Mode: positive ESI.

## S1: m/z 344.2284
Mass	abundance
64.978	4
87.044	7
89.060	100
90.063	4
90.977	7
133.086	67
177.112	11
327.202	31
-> C14H30O8, seen as [M+NH4]+; assigned to heptaethylene glycol, OCCOCCOCCOCCOCCOCCOCCO. Likely class: Organooxygen compounds. tR 3.6 min.
Peaks:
- m/z 87.044 C4H7O2+
- m/z 89.060 C4H9O2+ (piece *CCOCCO)
- m/z 133.086 C6H13O3+ (piece *CCOCCOCCO)
- m/z 177.112 C8H17O4+ (piece *CCOCCOCCOCCO)
- m/z 327.202 C14H31O8+
Chance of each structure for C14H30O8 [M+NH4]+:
- heptaethylene glycol, OCCOCCOCCOCCOCCOCCOCCO (0.95)
- not listed (0.05)

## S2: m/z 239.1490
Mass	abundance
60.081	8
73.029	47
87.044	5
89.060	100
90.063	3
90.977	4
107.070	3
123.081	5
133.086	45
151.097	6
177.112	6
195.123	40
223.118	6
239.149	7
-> The ion is C10H23O6+. Possibly formed in the source. tR 3.8 min.
Peaks:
- m/z 73.029 C3H5O2+
- m/z 87.044 C4H7O2+
- m/z 89.060 C4H9O2+
- m/z 123.081 C8H11O+
- m/z 133.086 C6H13O3+
- m/z 151.097 C6H15O4+
- m/z 177.112 C8H17O4+
- m/z 195.123 C8H19O5+
- m/z 223.118 C9H19O6+
- m/z 239.149 C10H23O6+ precursor

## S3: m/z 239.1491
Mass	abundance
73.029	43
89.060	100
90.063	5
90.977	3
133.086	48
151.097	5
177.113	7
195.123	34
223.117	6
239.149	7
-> The ion is C10H23O6+. Likely class: Organooxygen compounds. Possibly formed in the source. tR 4.0 min.
Peaks:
- m/z 73.029 C3H5O2+
- m/z 89.060 C4H9O2+
- m/z 133.086 C6H13O3+
- m/z 151.097 C6H15O4+
- m/z 177.113 C8H17O4+
- m/z 195.123 C8H19O5+
- m/z 223.117 C9H19O6+
- m/z 239.149 C10H23O6+ precursor

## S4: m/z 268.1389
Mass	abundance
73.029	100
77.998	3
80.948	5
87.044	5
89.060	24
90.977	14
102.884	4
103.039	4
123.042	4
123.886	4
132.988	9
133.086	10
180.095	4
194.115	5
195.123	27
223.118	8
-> Ion C10H22NO7+, likely [M+NH4]+ of C10H18O7; structure open. Likely class: Carboxylic acids and derivatives. tR 4.1 min.
Peaks:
- m/z 73.029 C3H5O2+
- m/z 87.044 C4H7O2+
- m/z 89.060 C4H9O2+
- m/z 103.039 C4H7O3+
- m/z 133.086 C6H13O3+
- m/z 195.123 C8H19O5+
- m/z 223.118 C9H19O6+
Chance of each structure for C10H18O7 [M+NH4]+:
- 2-[2-[2-(2-formyloxyethoxy)ethoxy]ethoxy]ethyl formate, O=COCCOCCOCCOCCOC=O (0.40)
- O=CC(=O)OCCOCCOCCOCCO (in silico) (0.06)
- not listed (0.54)

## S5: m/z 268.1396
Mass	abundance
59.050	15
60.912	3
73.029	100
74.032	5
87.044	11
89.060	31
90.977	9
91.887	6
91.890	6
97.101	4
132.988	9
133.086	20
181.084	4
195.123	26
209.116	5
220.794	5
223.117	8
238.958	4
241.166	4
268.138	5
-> Ion C10H22NO7+, likely [M+NH4]+ of C10H18O7; structure open. Likely class: Carboxylic acids and derivatives. tR 3.5 min.
Peaks:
- m/z 59.050 C3H7O+
- m/z 73.029 C3H5O2+
- m/z 87.044 C4H7O2+
- m/z 89.060 C4H9O2+
- m/z 97.101 C7H13+
- m/z 133.086 C6H13O3+
- m/z 195.123 C8H19O5+
- m/z 223.117 C9H19O6+
- m/z 268.138 C10H22NO7+ precursor
Chance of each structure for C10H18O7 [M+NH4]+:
- 2-[2-[2-(2-formyloxyethoxy)ethoxy]ethoxy]ethyl formate, O=COCCOCCOCCOCCOC=O (0.39)
- O=CC(=O)OCCOCCOCCOCCO (in silico) (0.06)
- not listed (0.55)

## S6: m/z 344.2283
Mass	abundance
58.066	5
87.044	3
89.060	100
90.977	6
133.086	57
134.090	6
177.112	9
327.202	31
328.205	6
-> C14H30O8, seen as [M+NH4]+; assigned to heptaethylene glycol, OCCOCCOCCOCCOCCOCCOCCO. tR 3.4 min.
Peaks:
- m/z 89.060 C4H9O2+ (piece *CCOCCO)
- m/z 133.086 C6H13O3+ (piece *CCOCCOCCO)
- m/z 177.112 C8H17O4+ (piece *CCOCCOCCOCCO)
- m/z 327.202 C14H31O8+
Chance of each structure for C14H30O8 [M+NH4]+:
- heptaethylene glycol, OCCOCCOCCOCCOCCOCCOCCO (0.96)
- not listed (0.04)

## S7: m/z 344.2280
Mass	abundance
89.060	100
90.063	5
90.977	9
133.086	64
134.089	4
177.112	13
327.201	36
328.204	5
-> C14H30O8, seen as [M+NH4]+; assigned to heptaethylene glycol, OCCOCCOCCOCCOCCOCCOCCO. tR 3.8 min.
Peaks:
- m/z 89.060 C4H9O2+ (piece *CCOCCO)
- m/z 133.086 C6H13O3+ (piece *CCOCCOCCO)
- m/z 177.112 C8H17O4+ (piece *CCOCCOCCOCCO)
- m/z 327.201 C14H31O8+
Chance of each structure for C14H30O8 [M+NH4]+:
- heptaethylene glycol, OCCOCCOCCOCCOCCOCCOCCO (0.95)
- not listed (0.05)

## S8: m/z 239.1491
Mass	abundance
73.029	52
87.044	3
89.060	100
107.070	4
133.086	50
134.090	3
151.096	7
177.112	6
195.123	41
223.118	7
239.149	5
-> The ion is C10H23O6+. Possibly formed in the source. tR 3.4 min.
Peaks:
- m/z 73.029 C3H5O2+
- m/z 89.060 C4H9O2+
- m/z 133.086 C6H13O3+
- m/z 151.096 C6H15O4+
- m/z 177.112 C8H17O4+
- m/z 195.123 C8H19O5+
- m/z 223.118 C9H19O6+
- m/z 239.149 C10H23O6+ precursor

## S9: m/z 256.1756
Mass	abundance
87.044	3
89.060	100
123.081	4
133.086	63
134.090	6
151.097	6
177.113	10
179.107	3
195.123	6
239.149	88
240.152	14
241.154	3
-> C10H22O6, seen as [M+NH4]+; assigned to pentaethylene glycol, OCCOCCOCCOCCOCCO. Likely class: Organooxygen compounds. tR 3.9 min.
Peaks:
- m/z 89.060 C4H9O2+ (piece *CCOCCO)
- m/z 133.086 C6H13O3+ (piece *CCOCCOCCO)
- m/z 151.097 C6H15O4+ (piece *OCCOCCOCCO)
- m/z 177.113 C8H17O4+ (piece *CCOCCOCCOCCO)
- m/z 195.123 C8H19O5+ (piece *OCCOCCOCCOCCO)
- m/z 239.149 C10H23O6+
Chance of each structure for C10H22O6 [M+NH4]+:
- pentaethylene glycol, OCCOCCOCCOCCOCCO (0.90)
- not listed (0.10)

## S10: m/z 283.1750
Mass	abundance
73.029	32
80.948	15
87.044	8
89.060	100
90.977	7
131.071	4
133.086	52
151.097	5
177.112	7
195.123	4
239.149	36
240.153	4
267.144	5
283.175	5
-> Level 3: C12H26O7 | [M+H]+ | Hexaethylene glycol or isomer | OCCOCCOCCOCCOCCOCCO. tR 3.8 min.
Peaks:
- m/z 87.044 C4H7O2+
- m/z 89.060 C4H9O2+
- m/z 133.086 C6H13O3+
- m/z 151.097 C6H15O4+
- m/z 177.112 C8H17O4+
- m/z 195.123 C8H19O5+
- m/z 239.149 C10H23O6+
- m/z 283.175 C12H27O7+ precursor

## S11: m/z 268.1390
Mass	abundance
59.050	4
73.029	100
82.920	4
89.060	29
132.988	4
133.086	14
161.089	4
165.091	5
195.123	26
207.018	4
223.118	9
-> Ion C10H22NO7+, likely [M+NH4]+ of C10H18O7; structure open. Likely class: Carboxylic acids and derivatives. tR 3.9 min.
Peaks:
- m/z 73.029 C3H5O2+
- m/z 89.060 C4H9O2+
- m/z 133.086 C6H13O3+
- m/z 195.123 C8H19O5+
- m/z 223.118 C9H19O6+
Chance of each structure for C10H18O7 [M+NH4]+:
- 2-[2-[2-(2-formyloxyethoxy)ethoxy]ethoxy]ethyl formate, O=COCCOCCOCCOCCOC=O (0.40)
- O=CC(=O)OCCOCCOCCOCCO (in silico) (0.06)
- not listed (0.54)

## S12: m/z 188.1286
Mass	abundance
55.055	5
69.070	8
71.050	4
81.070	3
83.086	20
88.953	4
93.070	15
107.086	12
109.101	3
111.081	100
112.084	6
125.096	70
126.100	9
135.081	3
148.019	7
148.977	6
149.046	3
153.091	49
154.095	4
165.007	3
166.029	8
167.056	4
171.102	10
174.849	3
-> Ion C9H18NO3+, likely [M+NH4]+ of C9H14O3; structure open. Likely class: Lactones. tR 3.6 min.
Peaks:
- m/z 55.055 C4H7+
- m/z 69.070 C5H9+
- m/z 71.050 C4H7O+
- m/z 83.086 C6H11+
- m/z 93.070 C7H9+
- m/z 107.086 C8H11+
- m/z 111.081 C7H11O+
- m/z 125.096 C8H13O+
- m/z 153.091 C9H13O2+
- m/z 171.102 C9H15O3+
Chance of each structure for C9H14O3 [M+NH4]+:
- 5-acetyl-4,4,5-trimethyloxolan-2-one, CC(=O)C1(C)OC(=O)CC1(C)C (0.06)
- 7-acetyl-7-methyloxepan-2-one, CC(=O)C1(C)CCCCC(=O)O1 (0.04)
- not listed (0.90)

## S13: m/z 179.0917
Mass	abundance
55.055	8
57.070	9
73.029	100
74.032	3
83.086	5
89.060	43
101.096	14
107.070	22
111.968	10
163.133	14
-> Ion C7H15O5+, likely [M+H]+ of C7H14O5; structure open. tR 3.7 min.
Peaks:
- m/z 55.055 C4H7+
- m/z 57.070 C4H9+
- m/z 73.029 C3H5O2+
- m/z 83.086 C6H11+
- m/z 89.060 C4H9O2+
- m/z 101.096 C6H13O+
- m/z 107.070 C4H11O3+
Chance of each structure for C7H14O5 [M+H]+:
- 2-[2-(2-hydroxyethoxy)ethoxy]ethyl formate, O=COCCOCCOCCO (0.51)
- not listed (0.49)

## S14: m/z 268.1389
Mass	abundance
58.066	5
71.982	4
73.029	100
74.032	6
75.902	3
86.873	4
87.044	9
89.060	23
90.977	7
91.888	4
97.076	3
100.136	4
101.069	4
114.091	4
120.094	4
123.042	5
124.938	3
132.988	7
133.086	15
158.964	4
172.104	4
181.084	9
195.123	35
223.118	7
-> Ion C10H22NO7+, likely [M+NH4]+ of C10H18O7; structure open. Likely class: Carboxylic acids and derivatives. tR 3.4 min.
Peaks:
- m/z 73.029 C3H5O2+
- m/z 87.044 C4H7O2+
- m/z 89.060 C4H9O2+
- m/z 133.086 C6H13O3+
- m/z 195.123 C8H19O5+
- m/z 223.118 C9H19O6+
Chance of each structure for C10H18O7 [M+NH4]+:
- 2-[2-[2-(2-formyloxyethoxy)ethoxy]ethoxy]ethyl formate, O=COCCOCCOCCOCCOC=O (0.39)
- O=CC(=O)OCCOCCOCCOCCO (in silico) (0.06)
- not listed (0.55)

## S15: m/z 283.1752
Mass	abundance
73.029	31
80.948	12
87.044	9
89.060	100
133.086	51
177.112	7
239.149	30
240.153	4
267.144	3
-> [M+H]+ of C12H26O7. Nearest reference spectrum Hexaethylene glycol, C(COCCOCCO)OCCOCCOCCO; the fit is partial, so an isomer is as likely. Compound class: Organooxygen compounds. tR 3.5 min.
Peaks:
- m/z 87.044 C4H7O2+
- m/z 89.060 C4H9O2+
- m/z 133.086 C6H13O3+
- m/z 177.112 C8H17O4+
- m/z 239.149 C10H23O6+

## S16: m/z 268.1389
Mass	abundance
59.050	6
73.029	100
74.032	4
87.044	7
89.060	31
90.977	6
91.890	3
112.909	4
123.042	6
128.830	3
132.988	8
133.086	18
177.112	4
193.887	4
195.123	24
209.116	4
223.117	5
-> Ion C10H22NO7+, likely [M+NH4]+ of C10H18O7; structure open. Likely class: Carboxylic acids and derivatives. tR 3.7 min.
Peaks:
- m/z 59.050 C3H7O+
- m/z 73.029 C3H5O2+
- m/z 87.044 C4H7O2+
- m/z 89.060 C4H9O2+
- m/z 133.086 C6H13O3+
- m/z 195.123 C8H19O5+
Chance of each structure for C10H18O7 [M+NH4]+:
- 2-[2-[2-(2-formyloxyethoxy)ethoxy]ethoxy]ethyl formate, O=COCCOCCOCCOCCOC=O (0.40)
- O=CC(=O)OCCOCCOCCOCCO (in silico) (0.06)
- not listed (0.54)

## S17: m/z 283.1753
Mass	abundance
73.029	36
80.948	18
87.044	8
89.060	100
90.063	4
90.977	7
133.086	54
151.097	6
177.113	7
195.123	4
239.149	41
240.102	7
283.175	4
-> [M+H]+ of C12H26O7. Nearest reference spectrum Hexaethylene glycol, OCCOCCOCCOCCOCCOCCO; the fit is partial, so an isomer is as likely. tR 3.6 min.
Peaks:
- m/z 87.044 C4H7O2+
- m/z 89.060 C4H9O2+
- m/z 133.086 C6H13O3+
- m/z 151.097 C6H15O4+
- m/z 177.113 C8H17O4+
- m/z 195.123 C8H19O5+
- m/z 239.149 C10H23O6+
- m/z 283.175 C12H27O7+ precursor

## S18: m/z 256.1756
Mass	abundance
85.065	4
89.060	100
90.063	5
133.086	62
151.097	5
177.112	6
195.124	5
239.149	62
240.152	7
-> C10H22O6, seen as [M+NH4]+; assigned to pentaethylene glycol, OCCOCCOCCOCCOCCO. Likely class: Organooxygen compounds. tR 3.3 min.
Peaks:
- m/z 89.060 C4H9O2+ (piece *CCOCCO)
- m/z 133.086 C6H13O3+ (piece *CCOCCOCCO)
- m/z 151.097 C6H15O4+ (piece *OCCOCCOCCO)
- m/z 177.112 C8H17O4+ (piece *CCOCCOCCOCCO)
- m/z 195.124 C8H19O5+ (piece *OCCOCCOCCOCCO)
- m/z 239.149 C10H23O6+
Chance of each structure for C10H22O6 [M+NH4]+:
- pentaethylene glycol, OCCOCCOCCOCCOCCO (0.91)
- not listed (0.09)

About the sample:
Instrument: Q Exactive
Study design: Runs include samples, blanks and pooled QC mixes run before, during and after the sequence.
Run type: pooled QC
Method: start of sequence
Project: Laboratory UC Berkeley Metabolomics
